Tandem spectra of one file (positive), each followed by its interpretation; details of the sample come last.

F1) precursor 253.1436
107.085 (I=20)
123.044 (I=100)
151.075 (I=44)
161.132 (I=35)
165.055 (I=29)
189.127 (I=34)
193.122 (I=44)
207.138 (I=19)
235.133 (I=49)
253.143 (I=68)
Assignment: Ion C14H21O4+, likely [M+H]+ of C14H20O4; structure open. Elutes at 6.9 min.
Assigned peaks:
253.143 precursor
235.133 C14H19O3+ (H2O lost)
207.138 C13H19O2+ (CH2O2 lost)
193.122 C12H17O2+ (C2H4O2 lost)
189.127 C13H17O+ (CH2O2 + H2O lost)
165.055 C9H9O3+ (C5H12O lost)
161.132 C12H17+ (C2H4O4 lost)
151.075 C9H11O2+ (C5H10O2 lost)
123.044 C7H7O2+ (C7H14O2 lost)
107.085 C8H11+ (C6H10O4 lost)

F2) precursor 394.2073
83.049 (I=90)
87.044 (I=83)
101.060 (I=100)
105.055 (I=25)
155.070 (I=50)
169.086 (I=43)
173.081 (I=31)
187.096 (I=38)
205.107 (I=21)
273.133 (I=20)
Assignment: Ion C17H32NO9+, likely [M+NH4]+ of C17H28O9; structure open. Class: Carboxylic acids and derivatives. Elutes at 6.9 min.
Ranked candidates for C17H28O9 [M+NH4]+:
CCC(O)CC(=O)OC(C)CC(=O)OC(C)CC(=O)OC(C)CC(=O)O (in silico): 9%
COC(=O)CC(C)OC(=O)CC(C)OC(=O)CC(C)OC(=O)CC(C)O (in silico): 3%
none of these: 88%
Assigned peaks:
273.133 C13H21O6+ (C4H11NO3 lost)
205.107 C9H17O5+ (C8H15NO4 lost)
187.096 C9H15O4+
173.081 C8H13O4+
169.086 C9H13O3+
155.070 C8H11O3+
105.055 C4H9O3+
101.060 C5H9O2+
87.044 C4H7O2+
83.049 C5H7O+

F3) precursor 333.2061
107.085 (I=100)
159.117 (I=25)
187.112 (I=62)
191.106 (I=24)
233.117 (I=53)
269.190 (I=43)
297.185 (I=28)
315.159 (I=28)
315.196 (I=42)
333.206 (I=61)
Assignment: Composition C20H29O4+; not identified further. Elutes at 6.9 min.
Assigned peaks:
333.206 precursor
315.196 C20H27O3+ (H2O lost)
297.185 C20H25O2+ (2 H2O lost)
269.190 C19H25O+ (CH2O2 + H2O lost)
233.117 C14H17O3+ (C6H12O lost)
191.106 C12H15O2+ (C8H14O2 lost)
187.112 C13H15O+ (C7H14O3 lost)
159.117 C12H15+ (C8H14O4 lost)
107.085 C8H11+

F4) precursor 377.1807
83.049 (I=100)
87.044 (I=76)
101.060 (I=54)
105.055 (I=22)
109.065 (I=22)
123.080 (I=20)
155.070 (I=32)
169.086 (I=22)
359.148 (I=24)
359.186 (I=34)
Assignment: Ion C17H29O9+, likely [M+H]+ of C17H28O9; structure open. Elutes at 6.9 min.
Assigned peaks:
169.086 C9H13O3+
155.070 C8H11O3+
123.080 C8H11O+
109.065 C7H9O+
105.055 C4H9O3+
101.060 C5H9O2+
87.044 C4H7O2+
83.049 C5H7O+

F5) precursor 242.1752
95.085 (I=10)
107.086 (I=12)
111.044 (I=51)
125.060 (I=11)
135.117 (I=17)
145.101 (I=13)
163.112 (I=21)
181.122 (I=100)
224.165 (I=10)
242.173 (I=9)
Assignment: Composition C13H24NO3+; not identified further. Elutes at 6.9 min.
Assigned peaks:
242.173 precursor
224.165 C13H22NO2+ (H2O lost)
181.122 C11H17O2+ (C2H7NO lost)
163.112 C11H15O+ (C2H9NO2 lost)
145.101 C11H13+ (C2H11NO3 lost)
135.117 C10H15+ (C3H9NO3 lost)
125.060 C7H9O2+ (C6H15NO lost)
111.044 C6H7O2+ (C7H17NO lost)
107.086 C8H11+ (C5H13NO3 lost)
95.085 C7H11+ (C6H13NO3 lost)

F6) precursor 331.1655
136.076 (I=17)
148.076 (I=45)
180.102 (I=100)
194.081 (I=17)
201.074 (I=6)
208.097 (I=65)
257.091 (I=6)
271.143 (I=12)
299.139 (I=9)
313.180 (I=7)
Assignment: Composition C18H23N2O4+; not identified further. Elutes at 7.0 min.
Assigned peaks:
299.139 C17H19N2O3+ (CH4O lost)
208.097 C11H14NO3+ (C7H9NO lost)
194.081 C10H12NO3+ (C8H11NO lost)
180.102 C10H14NO2+ (C8H9NO2 lost)
148.076 C9H10NO+ (C9H13NO3 lost)
136.076 C8H10NO+ (C10H13NO3 lost)

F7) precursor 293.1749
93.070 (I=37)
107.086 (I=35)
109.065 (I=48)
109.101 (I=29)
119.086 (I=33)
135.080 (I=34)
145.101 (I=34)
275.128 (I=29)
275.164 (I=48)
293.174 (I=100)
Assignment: Composition C17H25O4+; not identified further. Elutes at 7.0 min.
Assigned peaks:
293.174 precursor
275.164 C17H23O3+ (H2O lost)
145.101 C11H13+ (C6H12O4 lost)
135.080 C9H11O+ (C8H14O3 lost)
119.086 C9H11+ (C8H14O4 lost)
109.101 C8H13+ (C9H12O4 lost)
109.065 C7H9O+ (C10H16O3 lost)
107.086 C8H11+ (C9H14O4 lost)
93.070 C7H9+

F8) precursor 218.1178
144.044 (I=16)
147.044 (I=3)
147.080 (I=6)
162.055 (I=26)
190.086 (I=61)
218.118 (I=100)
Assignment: Ion C13H16NO2+, likely [M+H]+ of C13H15NO2; structure open. Elutes at 7.0 min.
Ranked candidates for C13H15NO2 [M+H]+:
2,4-diethoxyquinoline, CCOc1cc(OCC)c2ccccc2n1: 22%
none of these: 78%
Assigned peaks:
218.118 precursor
190.086 C11H12NO2+ (C2H4 lost)
162.055 C9H8NO2+ (C4H8 lost)
147.080 C10H11O+ (C3H5NO lost)
147.044 C9H7O2+ (C4H9N lost)
144.044 C9H6NO+ (C4H10O lost)

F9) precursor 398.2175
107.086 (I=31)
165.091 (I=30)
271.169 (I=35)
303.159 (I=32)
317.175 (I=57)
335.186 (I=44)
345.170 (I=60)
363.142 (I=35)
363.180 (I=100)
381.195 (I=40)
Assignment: Ion C20H32NO7+, likely [M+NH4]+ of C20H28O7; structure open. Elutes at 7.0 min.
Assigned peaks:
363.180 C20H27O6+ (H2O + NH3 lost)
345.170 C20H25O5+ (2 H2O + NH3 lost)
335.186 C19H27O5+ (CH5NO2 lost)
317.175 C19H25O4+ (CH7NO3 lost)
303.159 C18H23O4+ (C2H9NO3 lost)
271.169 C18H23O2+ (C2H9NO5 lost)
165.091 C10H13O2+
107.086 C8H11+

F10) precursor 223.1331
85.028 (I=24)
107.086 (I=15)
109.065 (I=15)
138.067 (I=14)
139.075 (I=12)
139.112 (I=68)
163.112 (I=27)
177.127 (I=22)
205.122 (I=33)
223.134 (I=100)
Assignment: Composition C13H19O3+; not identified further. Elutes at 7.1 min.
Assigned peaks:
223.134 precursor
205.122 C13H17O2+ (H2O lost)
177.127 C12H17O+ (CH2O2 lost)
163.112 C11H15O+ (C2H4O2 lost)
139.112 C9H15O+ (C4H4O2 lost)
139.075 C8H11O2+ (C5H8O lost)
138.067 C8H10O2+•
109.065 C7H9O+ (C6H10O2 lost)
107.086 C8H11+ (C5H8O3 lost)
85.028 C4H5O2+ (C9H14O lost)

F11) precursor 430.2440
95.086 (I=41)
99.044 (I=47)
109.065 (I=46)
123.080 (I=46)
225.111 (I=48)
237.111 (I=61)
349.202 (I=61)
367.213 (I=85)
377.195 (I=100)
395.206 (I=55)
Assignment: Ion C21H36NO8+, likely [M+NH4]+ of C21H32O8; structure open. Elutes at 7.1 min.
Assigned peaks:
395.206 C21H31O7+ (H2O + NH3 lost)
377.195 C21H29O6+ (2 H2O + NH3 lost)
349.202 C20H29O5+ (CH7NO3 lost)
237.111 C13H17O4+ (C8H19NO4 lost)
123.080 C8H11O+
109.065 C7H9O+
99.044 C5H7O2+
95.086 C7H11+

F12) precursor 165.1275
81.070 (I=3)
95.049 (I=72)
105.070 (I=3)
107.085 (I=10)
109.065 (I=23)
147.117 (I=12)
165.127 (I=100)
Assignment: Composition C11H17O+; not identified further. Elutes at 7.1 min.
Assigned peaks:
165.127 precursor
147.117 C11H15+ (H2O lost)
109.065 C7H9O+ (C4H8 lost)
107.085 C8H11+ (C3H6O lost)
105.070 C8H9+ (C3H8O lost)
95.049 C6H7O+ (C5H10 lost)
81.070 C6H9+ (C5H8O lost)

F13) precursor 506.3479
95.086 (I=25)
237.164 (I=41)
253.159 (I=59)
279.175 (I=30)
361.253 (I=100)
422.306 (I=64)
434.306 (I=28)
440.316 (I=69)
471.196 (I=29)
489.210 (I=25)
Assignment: Composition C29H48NO6+; not identified further. Elutes at 7.1 min.
Assigned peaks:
440.316 C28H42NO3+ (CH6O3 lost)
434.306 C29H40NO2+ (H8O4 lost)
422.306 C28H40NO2+ (CH8O4 lost)
361.253 C26H33O+ (C3H15NO5 lost)
253.159 C18H21O+
237.164 C18H21+
95.086 C7H11+

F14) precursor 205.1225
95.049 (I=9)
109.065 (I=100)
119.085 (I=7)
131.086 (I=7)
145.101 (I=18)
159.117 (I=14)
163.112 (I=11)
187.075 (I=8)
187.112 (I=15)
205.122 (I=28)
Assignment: Composition C13H17O2+; not identified further. Elutes at 7.1 min.
Assigned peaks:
205.122 precursor
187.112 C13H15O+ (H2O lost)
163.112 C11H15O+ (C2H2O lost)
159.117 C12H15+ (CH2O2 lost)
145.101 C11H13+ (C2H4O2 lost)
131.086 C10H11+ (C3H6O2 lost)
119.085 C9H11+ (C4H6O2 lost)
109.065 C7H9O+ (C6H8O lost)
95.049 C6H7O+ (C7H10O lost)

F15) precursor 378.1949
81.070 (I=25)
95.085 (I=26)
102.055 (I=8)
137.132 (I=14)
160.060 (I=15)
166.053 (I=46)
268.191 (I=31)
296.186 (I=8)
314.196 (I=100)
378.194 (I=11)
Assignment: Ion C17H32NO6S+, likely [M+H]+ of C17H31NO6S; structure open. Class: Carboxylic acids and derivatives. Elutes at 7.1 min.
Assigned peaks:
378.194 precursor
314.196 C16H28NO5+ (CH4OS lost)
296.186 C16H26NO4+ (CH6O2S lost)
268.191 C15H26NO3+ (C2H6O3S lost)
166.053 C5H12NO3S+
160.060 C6H10NO4+
137.132 C10H17+
102.055 C4H8NO2+
95.085 C7H11+
81.070 C6H9+

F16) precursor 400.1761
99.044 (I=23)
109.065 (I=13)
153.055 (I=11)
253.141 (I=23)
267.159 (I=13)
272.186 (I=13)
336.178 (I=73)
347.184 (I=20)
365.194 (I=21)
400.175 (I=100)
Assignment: Ion C17H31NNaO6S+, likely [M+Na]+ of C17H31NO6S; structure open. Class: Carboxylic acids and derivatives. Elutes at 7.1 min.
Assigned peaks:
400.175 precursor
336.178 C16H27NNaO5+ (CH4OS lost)
272.186 C14H26NO4+ (C3H5NaO2S lost)
267.159 C15H23O4+ (C2H8NNaO2S lost)
253.141 C12H22NaO4+ (C5H9NO2S lost)
153.055 C8H9O3+
109.065 C7H9O+
99.044 C5H7O2+

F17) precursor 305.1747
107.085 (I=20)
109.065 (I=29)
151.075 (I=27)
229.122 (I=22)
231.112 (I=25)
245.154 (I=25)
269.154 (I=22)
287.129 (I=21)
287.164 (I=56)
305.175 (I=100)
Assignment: Composition C18H25O4+; not identified further. Elutes at 7.1 min.
Assigned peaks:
305.175 precursor
287.164 C18H23O3+ (H2O lost)
269.154 C18H21O2+ (2 H2O lost)
245.154 C16H21O2+ (C2H4O2 lost)
229.122 C15H17O2+ (C3H8O2 lost)
151.075 C9H11O2+ (C9H14O2 lost)
109.065 C7H9O+ (C11H16O3 lost)
107.085 C8H11+ (C10H14O4 lost)

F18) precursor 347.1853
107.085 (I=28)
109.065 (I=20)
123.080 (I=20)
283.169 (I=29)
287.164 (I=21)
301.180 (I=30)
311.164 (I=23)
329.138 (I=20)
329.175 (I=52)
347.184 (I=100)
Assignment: Composition C20H27O5+; not identified further. Elutes at 7.1 min.
Assigned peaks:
347.184 precursor
329.175 C20H25O4+ (H2O lost)
311.164 C20H23O3+ (2 H2O lost)
301.180 C19H25O3+ (CH2O2 lost)
287.164 C18H23O3+ (C2H4O2 lost)
283.169 C19H23O2+ (CH2O2 + H2O lost)
123.080 C8H11O+
109.065 C7H9O+
107.085 C8H11+

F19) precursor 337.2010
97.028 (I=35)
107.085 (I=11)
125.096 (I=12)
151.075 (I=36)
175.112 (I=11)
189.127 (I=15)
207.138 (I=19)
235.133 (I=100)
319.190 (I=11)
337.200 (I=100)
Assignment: Composition C19H29O5+; not identified further. Elutes at 7.1 min.
Assigned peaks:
337.200 precursor
319.190 C19H27O4+ (H2O lost)
235.133 C14H19O3+ (C5H10O2 lost)
207.138 C13H19O2+ (C6H10O3 lost)
189.127 C13H17O+ (C6H12O4 lost)
175.112 C12H15O+ (C7H14O4 lost)
151.075 C9H11O2+ (C10H18O3 lost)
125.096 C8H13O+
107.085 C8H11+
97.028 C5H5O2+

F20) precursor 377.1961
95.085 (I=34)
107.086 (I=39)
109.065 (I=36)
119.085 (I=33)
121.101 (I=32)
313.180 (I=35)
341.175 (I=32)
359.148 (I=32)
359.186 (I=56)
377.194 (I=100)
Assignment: Ion C21H29O6+, likely [M+H]+ of C21H28O6; structure open. Elutes at 7.2 min.
Assigned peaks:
377.194 precursor
359.186 C21H27O5+ (H2O lost)
341.175 C21H25O4+ (2 H2O lost)
313.180 C20H25O3+ (CH2O2 + H2O lost)
119.085 C9H11+
109.065 C7H9O+
107.086 C8H11+
95.085 C7H11+

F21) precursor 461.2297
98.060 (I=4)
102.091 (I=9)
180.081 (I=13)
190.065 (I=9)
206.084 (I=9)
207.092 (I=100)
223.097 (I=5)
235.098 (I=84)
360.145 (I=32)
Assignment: Ion C25H29N6O3+, likely [M+H]+ of C25H28N6O3; structure open. Class: Benzene and substituted derivatives. Elutes at 7.2 min.
Assigned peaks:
360.145 C20H18N5O2+ (C5H11NO lost)
235.098 C14H11N4+
223.097 C13H11N4+
207.092 C14H11N2+
190.065 C14H8N+
180.081 C13H10N+
102.091 C5H12NO+
98.060 C5H8NO+

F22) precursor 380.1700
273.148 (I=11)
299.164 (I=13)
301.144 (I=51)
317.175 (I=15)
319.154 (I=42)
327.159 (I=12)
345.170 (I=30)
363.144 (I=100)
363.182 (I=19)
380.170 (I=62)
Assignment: Ion C19H26NO7+, likely [M+NH4]+ of C19H22O7; structure open. Elutes at 7.2 min.
Assigned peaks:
380.170 precursor
363.144 C19H23O7+ (NH3 lost)
319.154 C18H23O5+ (CH3NO2 lost)
301.144 C18H21O4+ (CH5NO3 lost)
273.148 C17H21O3+ (C2H5NO4 lost)

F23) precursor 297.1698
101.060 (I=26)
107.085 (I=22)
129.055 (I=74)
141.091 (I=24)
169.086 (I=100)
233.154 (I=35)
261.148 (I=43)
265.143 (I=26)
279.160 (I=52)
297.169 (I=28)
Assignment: Composition C16H25O5+; not identified further. Elutes at 7.2 min.
Assigned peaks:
297.169 precursor
279.160 C16H23O4+ (H2O lost)
265.143 C15H21O4+ (CH4O lost)
261.148 C16H21O3+ (2 H2O lost)
233.154 C15H21O2+ (CH2O2 + H2O lost)
169.086 C9H13O3+ (C7H12O2 lost)
141.091 C8H13O2+ (C8H12O3 lost)
129.055 C6H9O3+ (C10H16O2 lost)
107.085 C8H11+ (C8H14O5 lost)
101.060 C5H9O2+ (C11H16O3 lost)

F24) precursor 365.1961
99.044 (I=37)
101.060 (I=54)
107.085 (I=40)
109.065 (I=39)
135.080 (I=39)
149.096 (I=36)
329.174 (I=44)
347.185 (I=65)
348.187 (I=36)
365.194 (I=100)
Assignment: Composition C20H29O6+; not identified further. Elutes at 7.2 min.
Assigned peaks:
365.194 precursor
347.185 C20H27O5+ (H2O lost)
329.174 C20H25O4+ (2 H2O lost)
149.096 C10H13O+
135.080 C9H11O+
109.065 C7H9O+
107.085 C8H11+
101.060 C5H9O2+
99.044 C5H7O2+

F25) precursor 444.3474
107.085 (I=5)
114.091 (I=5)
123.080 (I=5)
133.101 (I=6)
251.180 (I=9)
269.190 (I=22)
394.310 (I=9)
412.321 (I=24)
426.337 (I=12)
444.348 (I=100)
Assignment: Composition C28H46NO3+; not identified further. Class: Steroids and steroid derivatives. Elutes at 7.2 min.
Assigned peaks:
444.348 precursor
426.337 C28H44NO2+ (H2O lost)
412.321 C27H42NO2+ (CH4O lost)
394.310 C27H40NO+ (CH6O2 lost)
269.190 C19H25O+ (C9H21NO2 lost)
133.101 C10H13+
123.080 C8H11O+
114.091 C6H12NO+
107.085 C8H11+

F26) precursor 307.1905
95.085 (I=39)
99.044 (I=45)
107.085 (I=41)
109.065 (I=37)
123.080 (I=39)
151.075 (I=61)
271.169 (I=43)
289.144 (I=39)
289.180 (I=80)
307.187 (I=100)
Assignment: No annotation. Elutes at 7.2 min.

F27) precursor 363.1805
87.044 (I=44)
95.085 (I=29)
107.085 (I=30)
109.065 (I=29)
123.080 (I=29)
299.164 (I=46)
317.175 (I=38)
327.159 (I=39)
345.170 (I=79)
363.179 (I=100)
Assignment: Composition C20H27O6+; not identified further. Elutes at 7.2 min.
Assigned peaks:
363.179 precursor
345.170 C20H25O5+ (H2O lost)
327.159 C20H23O4+ (2 H2O lost)
317.175 C19H25O4+ (CH2O2 lost)
299.164 C19H23O3+ (CH2O2 + H2O lost)
123.080 C8H11O+
109.065 C7H9O+
107.085 C8H11+
95.085 C7H11+
87.044 C4H7O2+

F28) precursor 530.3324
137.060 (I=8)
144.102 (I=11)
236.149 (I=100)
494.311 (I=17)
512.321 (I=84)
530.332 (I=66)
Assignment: Tentative composition C27H48NO9+. Elutes at 7.2 min.
Assigned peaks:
530.332 precursor
512.321 C27H46NO8+ (H2O lost)
494.311 C27H44NO7+ (2 H2O lost)
236.149 C10H22NO5+
144.102 C7H14NO2+
137.060 C8H9O2+

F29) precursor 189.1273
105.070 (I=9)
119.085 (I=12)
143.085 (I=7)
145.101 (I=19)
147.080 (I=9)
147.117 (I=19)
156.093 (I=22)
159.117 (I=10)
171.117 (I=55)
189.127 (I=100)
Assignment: Composition C13H17O+; not identified further. Possibly formed in the source. Elutes at 7.2 min.
Assigned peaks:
189.127 precursor
171.117 C13H15+ (H2O lost)
159.117 C12H15+ (CH2O lost)
156.093 C12H12+•
147.117 C11H15+ (C2H2O lost)
147.080 C10H11O+ (C3H6 lost)
145.101 C11H13+ (C2H4O lost)
143.085 C11H11+ (C2H6O lost)
119.085 C9H11+ (C4H6O lost)
105.070 C8H9+ (C5H8O lost)

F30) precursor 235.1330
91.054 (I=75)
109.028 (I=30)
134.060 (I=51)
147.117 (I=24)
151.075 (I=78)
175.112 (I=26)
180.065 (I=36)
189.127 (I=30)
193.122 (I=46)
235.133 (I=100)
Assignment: Composition C14H19O3+; not identified further. Elutes at 7.3 min.
Assigned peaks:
235.133 precursor
193.122 C12H17O2+ (C2H2O lost)
189.127 C13H17O+ (CH2O2 lost)
175.112 C12H15O+ (C2H4O2 lost)
151.075 C9H11O2+ (C5H8O lost)
147.117 C11H15+ (C3H4O3 lost)
109.028 C6H5O2+ (C8H14O lost)
91.054 C7H7+ (C7H12O3 lost)

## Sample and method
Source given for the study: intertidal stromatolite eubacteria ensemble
Acquired on: Q Exactive
This injection: method: C18 reverse phase, positive ESI, Q Exactive; site: S3; setting: stromatolite barrage pool; extract: methanol (100%); material: pool water (dissolved organic matter)
Study: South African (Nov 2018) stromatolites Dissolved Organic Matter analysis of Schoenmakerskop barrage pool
